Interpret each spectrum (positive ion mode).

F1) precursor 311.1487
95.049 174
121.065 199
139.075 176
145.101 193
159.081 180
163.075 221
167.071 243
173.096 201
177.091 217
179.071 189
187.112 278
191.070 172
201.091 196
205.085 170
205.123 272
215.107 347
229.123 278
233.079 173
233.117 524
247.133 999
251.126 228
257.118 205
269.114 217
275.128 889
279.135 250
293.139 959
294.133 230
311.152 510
No confident match or formula. RT = 4.5 min

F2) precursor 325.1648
89.060 147 C4H9O2+
95.049 104 C6H7O+
103.039 133 C4H7O3+
105.070 95 C8H9+
107.086 122 C8H11+
119.086 99 C9H11+
121.065 103 C8H9O+
125.060 149 C7H9O2+
133.086 93 C6H13O3+
133.101 89 C10H13+
145.101 113
149.060 154 C9H9O2+
161.096 92 C11H13O+
163.076 122 C10H11O2+
163.112 999 C11H15O+
167.071 192 C9H11O3+
177.055 127 C10H9O3+
181.122 190 C11H17O2+
191.070 175 C11H11O3+
209.081 125 C11H13O4+
219.066 215
229.122 94 C15H17O2+
248.036 120
251.090 91
289.144 110 C17H21O4+
307.121 112
307.156 96
325.167 352 C17H25O6+ (precursor)
Ion C17H25O6+, likely [M+H]+ of C17H24O6; structure open. RT = 4.5 min

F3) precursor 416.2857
81.070 241 C6H9+
83.086 40 C6H11+
87.044 168 C4H7O2+
89.060 999 C4H9O2+
99.081 440 C6H11O+
103.075 211 C5H11O2+
131.070 42 C6H11O3+
133.086 884 C6H13O3+
143.107 521 C8H15O2+
147.102 84 C7H15O3+
161.117 69 C8H17O3+
177.112 166 C8H17O4+
187.133 54 C10H19O3+
195.122 49 C8H19O5+
221.138 48 C10H21O5+
239.149 300 C10H23O6+
363.144 61
381.111 43
381.158 62
381.249 84 C18H37O8+
399.259 755 C18H39O9+
Ion C18H42NO9+, likely [M+NH4]+ of C18H38O9; structure open. Likely class: Organooxygen compounds. RT = 4.6 min

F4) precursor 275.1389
105.070 61 C8H9+
119.086 54 C9H11+
147.081 88 C10H11O+
175.075 56 C11H11O2+
179.107 112 C11H15O2+
207.102 66 C12H15O3+
212.107 112 C14H14NO+
228.089 270 C13H12N2O2+•
229.098 298 C13H13N2O2+
229.134 68 C14H17N2O+
242.105 402 C14H14N2O2+•
257.129 999 C15H17N2O2+
275.139 486 C15H19N2O3+ (precursor)
Ion C15H19N2O3+, likely [M+H]+ of C15H18N2O3; structure open. RT = 4.8 min

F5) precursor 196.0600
136.076 50
154.050 999 C7H8NO3+
164.069 57
178.086 104
178.121 40
181.074 65
182.045 82 C8H8NO4+
196.061 698 C9H10NO4+ (precursor)
Ion C9H10NO4+, likely [M+H]+ of C9H9NO4; structure open. RT = 4.6 min.
Chance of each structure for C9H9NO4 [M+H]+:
0.40 COC(=O)c1cccc(C(=O)OC)n1
0.04 dimethyl pyridine-2,5-dicarboxylate, COC(=O)c1ccc(C(=O)OC)nc1
0.56 something else

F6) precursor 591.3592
87.044 142 C4H7O2+
89.060 999 C4H9O2+ (*CCOCCO)
131.070 42 C6H11O3+
133.086 579 C6H13O3+ (*CCOCCOCCO)
177.112 127 C8H17O4+ (*CCOCCOCCOCCO)
C26H54O14, seen as [M+H]+. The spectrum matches HO-PEG13-OH, OCCOCCOCCOCCOCCOCCOCCOCCOCCOCCOCCOCCOCCO (MSI level 2). RT = 4.6 min

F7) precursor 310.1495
111.044 186 C6H7O2+
113.023 101 C5H5O3+
121.065 90 C8H9O+
129.018 999 C5H5O4+
155.034 180 C7H7O4+
157.050 262 C7H9O4+
164.071 83 C9H10NO2+
183.030 134
185.081 687 C9H13O4+
201.040 313
203.091 134 C9H15O5+
204.103 73
213.112 274 C11H17O4+
218.082 99
220.134 88
229.105 127
232.097 154
236.091 78
248.128 132
250.109 96
257.102 788 C12H17O6+
260.090 142 C11H16O7+•
264.124 148
275.110 242
278.103 208
292.118 337
292.156 146
293.148 235
Ion C12H24NO8+, likely [M+NH4]+ of C12H20O8; structure open. Likely class: Carboxylic acids and derivatives. RT = 4.7 min

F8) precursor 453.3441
83.086 23 C6H11+
100.112 288 C6H14N+
111.044 23 C6H7O2+
127.087 16 C6H11N2O+
128.071 28 C6H10NO2+
139.087 36 C7H11N2O+
140.071 14 C7H10NO2+
182.154 89 C11H20NO+
209.165 298 C12H21N2O+
210.149 262 C12H20NO2+
226.192 105 C12H24N3O+
227.176 17 C12H23N2O2+
228.160 25 C12H22NO3+
326.280 51 C18H36N3O2+
335.244 17 C18H31N4O2+
336.228 100 C18H30N3O3+
417.323 16 C24H41N4O2+
435.333 347 C24H43N4O3+
453.344 999 C24H45N4O4+ (precursor)
Ion formula C24H45N4O4+; adduct and structure open. Likely class: Lactams. RT = 4.7 min

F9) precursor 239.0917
81.070 66 C6H9+
91.054 62 C7H7+
93.070 46 C7H9+
97.029 999 C5H5O2+
105.070 47 C8H9+
109.065 216 C7H9O+
119.049 59 C8H7O+
119.086 44 C9H11+
133.065 70 C9H9O+
147.081 96 C10H11O+
165.091 77 C10H13O2+
175.076 141 C11H11O2+
177.091 152 C11H13O2+
193.086 138 C11H13O3+
203.070 87 C12H11O3+
221.081 55 C12H13O4+
239.090 80 C12H15O5+ (precursor)
Ion C12H15O5+, likely [M+H]+ of C12H14O5; structure open. RT = 4.6 min

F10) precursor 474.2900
87.044 999 C4H7O2+
89.060 187 C4H9O2+
133.086 123 C6H13O3+
Ion C20H44NO11+, likely [M+NH4]+ of C20H40O11; structure open. Likely class: Organooxygen compounds. RT = 4.8 min.
Chance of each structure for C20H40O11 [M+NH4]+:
0.23 CC(=O)OCCOCCOCCOCCOCCOCCOCCOCCOCCO (in silico)
0.77 something else

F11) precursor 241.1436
83.049 48 C5H7O+
83.086 52 C6H11+
85.029 177 C4H5O2+
85.065 98 C5H9O+
93.070 40 C7H9+
99.044 377 C5H7O2+
107.086 514 C8H11+
111.044 44 C6H7O2+
121.101 105 C9H13+
125.060 54 C7H9O2+
125.096 999 C8H13O+
135.080 79 C9H11O+
139.075 304 C8H11O2+
145.101 137
149.060 173
163.076 117 C10H11O2+
163.112 80 C11H15O+
167.070 954 C9H11O3+
181.086 80 C10H13O3+
181.122 129 C11H17O2+
183.102 208 C10H15O3+
205.122 916 C13H17O2+
223.133 932 C13H19O3+
241.144 263 C13H21O4+ (precursor)
Ion C13H21O4+, likely [M+H]+ of C13H20O4; structure open. RT = 4.6 min

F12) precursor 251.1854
99.081 94 C6H11O+
111.044 53 C6H7O2+
117.055 61 C5H9O3+
117.091 999 C6H13O2+
131.086 52
135.081 51 C9H11O+
145.065 45
145.102 52
149.096 55 C10H13O+
159.081 76
163.075 129
173.096 50
175.133 139 C9H19O3+
176.047 44
177.054 42
177.091 53
191.035 71
191.070 373
191.106 63
205.086 41
205.122 44
207.102 103
219.030 52
219.065 123
223.097 70
233.120 64
251.186 249 C12H27O5+ (precursor)
Ion C12H27O5+, likely [M+H]+ of C12H26O5; structure open. Likely class: Organooxygen compounds. RT = 4.7 min

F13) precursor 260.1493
83.049 84 C5H7O+
86.060 979 C4H8NO+
100.076 117 C5H10NO+
101.060 362 C5H9O2+
111.044 406 C6H7O2+
115.076 238 C6H11O2+
118.086 145 C5H12NO2+
119.086 96 C9H11+
123.080 94 C8H11O+
129.055 94 C6H9O3+
143.070 196 C7H11O3+
147.080 109 C10H11O+
150.092 481 C9H12NO+
151.076 106 C9H11O2+
152.107 153 C9H14NO+
161.081 139 C7H13O4+
165.091 128 C10H13O2+
169.086 224 C9H13O3+
178.086 999 C10H12NO2+
183.102 273 C10H15O3+
193.086 76 C11H13O3+
196.097 300 C10H14NO3+
200.128 119 C10H18NO3+
207.102 152 C12H15O3+
211.097 117 C11H15O4+
225.113 152 C12H17O4+
228.123 629 C11H18NO4+
243.123 150 C12H19O5+
Ion formula C12H22NO5+; adduct and structure open. RT = 4.8 min

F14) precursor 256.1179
108.044 94 C6H6NO+
122.060 54 C7H8NO+
150.055 442 C8H8NO2+
164.070 40 C9H10NO2+
182.081 910 C9H12NO3+
192.066 47 C10H10NO3+
196.097 106 C10H14NO3+
224.092 999 C11H14NO4+
256.117 136 C12H18NO5+ (precursor)
Ion formula C12H18NO5+; adduct and structure open. RT = 4.6 min

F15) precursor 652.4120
87.044 150 C4H7O2+
89.060 999 C4H9O2+
131.070 46 C6H11O3+
133.086 663 C6H13O3+
177.112 176 C8H17O4+
635.386 45 C28H59O15+
Formula C28H58O15, ion [M+NH4]+. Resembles HO-PEG14-OH (OCCOCCOCCOCCOCCOCCOCCOCCOCCOCCOCCOCCOCCOCCO) but not peak for peak; possibly an isomer. RT = 4.7 min

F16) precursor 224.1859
117.091 139 C6H13O2+
131.107 999 C7H15O2+
150.054 42
164.116 70
168.074 60
192.038 55
207.159 395 C10H23O4+
Ion C10H26NO4+, likely [M+NH4]+ of C10H22O4; structure open. Likely class: Organooxygen compounds. RT = 4.6 min

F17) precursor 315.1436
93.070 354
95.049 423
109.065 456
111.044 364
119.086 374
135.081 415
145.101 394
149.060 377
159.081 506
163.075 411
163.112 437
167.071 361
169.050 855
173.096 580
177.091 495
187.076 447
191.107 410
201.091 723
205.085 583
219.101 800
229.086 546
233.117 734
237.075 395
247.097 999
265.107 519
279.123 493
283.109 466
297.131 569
No annotation. RT = 4.5 min

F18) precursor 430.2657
85.065 53 C5H9O+
87.044 66 C4H7O2+
89.060 301 C4H9O2+
113.060 59 C6H9O2+
127.075 999 C7H11O2+
129.091 59 C7H13O2+
133.086 256 C6H13O3+
157.086 293 C8H13O3+
177.113 54 C8H17O4+
201.112 138 C10H17O4+
245.139 41
263.149 75
307.175 44
351.201 41 C16H31O8+
395.228 298 C18H35O9+
413.237 43 C18H37O10+
Ion C18H40NO10+, likely [M+NH4]+ of C18H36O10; structure open. RT = 4.5 min

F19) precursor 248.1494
93.070 62 C7H9+
109.065 233 C7H9O+
111.081 89 C7H11O+
125.096 47 C8H13O+
127.076 82 C7H11O2+
135.081 94 C9H11O+
139.039 204
153.091 141 C9H13O2+
155.070 999 C8H11O3+
163.076 206 C10H11O2+
167.034 425
171.102 107 C9H15O3+
181.086 50 C10H13O3+
185.045 267
195.102 111 C11H15O3+
199.060 149
213.112 460 C11H17O4+
Ion C11H22NO5+, likely [M+NH4]+ of C11H18O5; structure open. RT = 4.6 min

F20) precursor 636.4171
87.044 178 C4H7O2+
89.060 999 C4H9O2+
133.086 729 C6H13O3+
177.112 249 C8H17O4+
221.139 47 C10H21O5+
459.280 81 C20H43O11+
591.358 49 C26H55O14+
636.416 106 C28H62NO14+ (precursor)
Ion C28H62NO14+, likely [M+NH4]+ of C28H58O14; structure open. RT = 4.6 min.
Chance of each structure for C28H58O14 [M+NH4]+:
0.19 CCOCCOCCOCCOCCOCCOCCOCCOCCOCCOCCOCCOCCOCCO
0.13 OCCOCCOCCOCCOCCOCCOCCCCOCCOCCOCCOCCOCCOCCO (in silico)
0.68 something else

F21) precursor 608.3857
87.044 126 C4H7O2+
89.060 999 C4H9O2+
131.070 46
133.086 677 C6H13O3+
177.112 194 C8H17O4+
591.359 57
Level 3: C26H54O14 | [M+NH4]+ | HO-PEG13-OH or isomer | OCCOCCOCCOCCOCCOCCOCCOCCOCCOCCOCCOCCOCCO. RT = 4.6 min

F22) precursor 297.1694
85.029 152 C4H5O2+
117.055 999 C5H9O3+
119.086 44 C9H11+
121.101 48 C9H13+
125.060 42 C7H9O2+
135.081 210 C9H11O+
145.101 69
159.117 47 C12H15+
163.076 268 C10H11O2+
163.112 646 C11H15O+
173.096 57
181.086 55 C10H13O3+
181.122 152 C11H17O2+
187.112 76 C13H15O+
191.070 367
193.086 45 C11H13O3+
195.102 296 C11H15O3+
201.091 84 C13H13O2+
201.127 62 C14H17O+
205.086 43
219.102 121 C13H15O3+
223.097 848 C12H15O4+
229.122 69 C15H17O2+
233.117 59 C14H17O3+
261.149 203 C16H21O3+
279.124 51
279.159 393 C16H23O4+
297.169 720 C16H25O5+ (precursor)
Ion formula C16H25O5+; adduct and structure open. RT = 4.7 min

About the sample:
Source given for the study: environmental samples
Instrument: Q Exactive
Sample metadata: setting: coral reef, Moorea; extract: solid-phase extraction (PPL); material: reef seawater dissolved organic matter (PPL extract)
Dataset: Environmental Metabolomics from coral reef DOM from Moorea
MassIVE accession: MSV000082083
